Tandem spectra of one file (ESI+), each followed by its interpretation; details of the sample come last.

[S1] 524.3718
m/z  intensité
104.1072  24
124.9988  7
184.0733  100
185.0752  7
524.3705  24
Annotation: [M+H]+ of LPC 18:0, C26H54NO7P (rule-based lipid annotation). Branching and the place of the chain on the backbone are not determined. RT = 7.6 min.
Assigned peaks: 524.3705 C26H55NO7P+ precursor; 184.0733 C5H15NO4P+; 124.9988 C2H6O4P+; 104.1072 C5H14NO+

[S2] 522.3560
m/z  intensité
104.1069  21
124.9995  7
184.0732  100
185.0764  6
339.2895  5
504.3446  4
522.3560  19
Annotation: Level 3: LPC 18:1 | C26H52NO7P | [M+H]+. Double-bond position and branching are not determined. RT = 7.2 min.
Assigned peaks: 522.3560 C26H53NO7P+ precursor; 504.3446 C26H51NO6P+ (loss of H2O); 339.2895 C21H39O3+; 184.0732 C5H15NO4P+; 124.9995 C2H6O4P+; 104.1069 C5H14NO+

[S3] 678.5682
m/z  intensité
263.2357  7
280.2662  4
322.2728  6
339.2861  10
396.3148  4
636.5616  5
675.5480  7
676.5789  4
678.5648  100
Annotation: Unknown. RT = 11.5 min

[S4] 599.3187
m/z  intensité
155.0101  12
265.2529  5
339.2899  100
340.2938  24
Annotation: Ion C27H52O12P+, likely [M+H]+ of C27H51O12P; structure open. Likely class: Glycerophospholipids. Confidence 0.99. RT = 6.9 min.
Assigned peaks: 339.2899 C21H39O3+; 265.2529 C18H33O+; 155.0101 C3H8O5P+

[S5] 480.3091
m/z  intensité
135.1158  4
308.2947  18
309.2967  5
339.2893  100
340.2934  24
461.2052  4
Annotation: Fragments are those of a lysophosphatidylethanolamine. Mass fits LPE 18:1, C23H46NO7P, as [M+H]+. The chain is known only by its carbons and double bonds. RT = 7.1 min.
Assigned peaks: 339.2893 C21H39O3+; 308.2947 C20H38NO+; 135.1158 C10H15+

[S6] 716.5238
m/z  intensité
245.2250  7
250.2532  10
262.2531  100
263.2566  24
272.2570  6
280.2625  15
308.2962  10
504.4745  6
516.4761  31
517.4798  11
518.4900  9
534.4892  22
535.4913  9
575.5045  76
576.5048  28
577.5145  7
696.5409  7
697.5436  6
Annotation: Level 3: PE 34:2 | C39H74NO8P | [M+H]+. Only the total of carbons and double bonds is known. RT = 9.9 min.
Assigned peaks: 575.5045 C37H67O4+; 534.4892 C34H64NO3+; 516.4761 C34H62NO2+; 280.2625 C18H34NO+; 272.2570 C16H34NO2+; 262.2531 C18H32N+; 250.2532 C17H32N+

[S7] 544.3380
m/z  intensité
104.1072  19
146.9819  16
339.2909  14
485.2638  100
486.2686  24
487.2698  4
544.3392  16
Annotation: Ion C26H52NNaO7P+, likely [M+Na]+ of C26H52NO7P; structure open. Likely class: Glycerophospholipids. Confidence 0.99. RT = 7.2 min.
Assigned peaks: 485.2638 C23H43NaO7P+ (loss of C3H9N); 339.2909 C24H37N+•; 146.9819 C2H5NaO4P+; 104.1072 C5H14NO+

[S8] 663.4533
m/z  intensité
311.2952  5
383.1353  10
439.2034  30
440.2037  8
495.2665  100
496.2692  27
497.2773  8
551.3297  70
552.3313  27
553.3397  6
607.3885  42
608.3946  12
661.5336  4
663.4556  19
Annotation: Level 2: Tris(2,4-di-tert-butylphenyl)phosphate | C42H63O4P | [M+H]+ | CC(C)(C)c1ccc(OP(=O)(Oc2ccc(C(C)(C)C)cc2C(C)(C)C)Oc2ccc(C(C)(C)C)cc2C(C)(C)C)c(C(C)(C)C)c1. Belongs to Organic phosphoric acids and derivatives. RT = 11.8 min.
Assigned peaks: 663.4556 C42H64O4P+ precursor; 607.3885 C38H56O4P+ (loss of C4H8); 551.3297 C34H48O4P+; 495.2665 C30H40O4P+; 439.2034 C26H32O4P+

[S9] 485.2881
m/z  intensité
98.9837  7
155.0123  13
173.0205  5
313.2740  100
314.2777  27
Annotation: LPG 16:0, C22H45O9P, [M+H]+ (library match). RT = 7.1 min.
Assigned peaks: 313.2740 C19H37O3+; 173.0205 C3H10O6P+

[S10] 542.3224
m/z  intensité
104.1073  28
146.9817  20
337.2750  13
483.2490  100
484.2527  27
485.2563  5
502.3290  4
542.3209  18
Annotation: Ion C26H50NNaO7P+, likely [M+Na]+ of C26H50NO7P; structure open. Likely class: Glycerophospholipids. Confidence 0.99. RT = 6.8 min.
Assigned peaks: 542.3209 C26H50NNaO7P+ precursor; 502.3290 C26H49NO6P+ (loss of HNaO); 483.2490 C23H41NaO7P+ (loss of C3H9N); 146.9817 C2H5NaO4P+; 104.1073 C5H14NO+

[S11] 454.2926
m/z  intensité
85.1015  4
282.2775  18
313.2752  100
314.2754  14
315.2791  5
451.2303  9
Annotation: Lipid: LPE 16:0 (C21H44NO7P, [M+H]+). RT = 6.9 min.
Assigned peaks: 85.1015 C6H13+

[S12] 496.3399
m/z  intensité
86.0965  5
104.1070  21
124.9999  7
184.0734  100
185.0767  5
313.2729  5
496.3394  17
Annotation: Level 3: LPC 16:0 | C24H50NO7P | [M+H]+. Branching and the place of the chain on the backbone are not determined. RT = 7.0 min.
Assigned peaks: 496.3394 C24H51NO7P+ precursor; 313.2729 C19H37O3+; 184.0734 C5H15NO4P+; 124.9999 C2H6O4P+; 104.1070 C5H14NO+; 86.0965 C5H12N+

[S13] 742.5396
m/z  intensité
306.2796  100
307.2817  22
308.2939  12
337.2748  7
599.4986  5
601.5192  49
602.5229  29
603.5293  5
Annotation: [M+H]+ of PE 36:3, C41H76NO8P (rule-based lipid annotation). Only the total of carbons and double bonds is known. RT = 9.8 min.
Assigned peaks: 601.5192 C39H69O4+; 337.2748 C21H37O3+; 308.2939 C20H38NO+; 306.2796 C20H36NO+

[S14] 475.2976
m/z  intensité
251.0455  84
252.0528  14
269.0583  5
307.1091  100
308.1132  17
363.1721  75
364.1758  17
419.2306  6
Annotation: Ion C28H44O4P+, likely [M+H]+ of C28H43O4P; structure open. Confidence 0.90. RT = 8.2 min.
Possible structures for C28H43O4P [M+H]+ (probability): bis(2,4-ditert-butylphenyl) hydrogen phosphate, CC(C)(C)c1ccc(OP(=O)(O)Oc2ccc(C(C)(C)C)cc2C(C)(C)C)c(C(C)(C)C)c1 (0.30); bis(2,6-ditert-butylphenyl) hydrogen phosphate, CC(C)(C)c1cccc(C(C)(C)C)c1OP(=O)(O)Oc1c(C(C)(C)C)cccc1C(C)(C)C (0.07); CC(C)(C)CC(C)(C)c1ccc(OP(=O)(O)Oc2ccc(C(C)(C)CC(C)(C)C)cc2)cc1 (0.04); bis(3,5-ditert-butylphenyl) hydrogen phosphate, CC(C)(C)c1cc(OP(=O)(O)Oc2cc(C(C)(C)C)cc(C(C)(C)C)c2)cc(C(C)(C)C)c1 (0.03); none of these (0.56)
Assigned peaks: 363.1721 C20H28O4P+; 307.1091 C16H20O4P+; 251.0455 C12H12O4P+

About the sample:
Source given for the study: food metagenome
Mass spectrometer: maXis
Study design: Food and beverage samples from Italy, including plants, insects, dairy and processed foods, were profiled by untargeted LC-MS/MS after ethanol-water extraction. The design is a survey of many food types, with no treatment groups.
Material: dark chocolate 72%
Food source: plant
Extract: ethanol-water (19:1)
Method: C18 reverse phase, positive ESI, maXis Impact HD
Project: GFOP - Food - Italy - Italy plate2
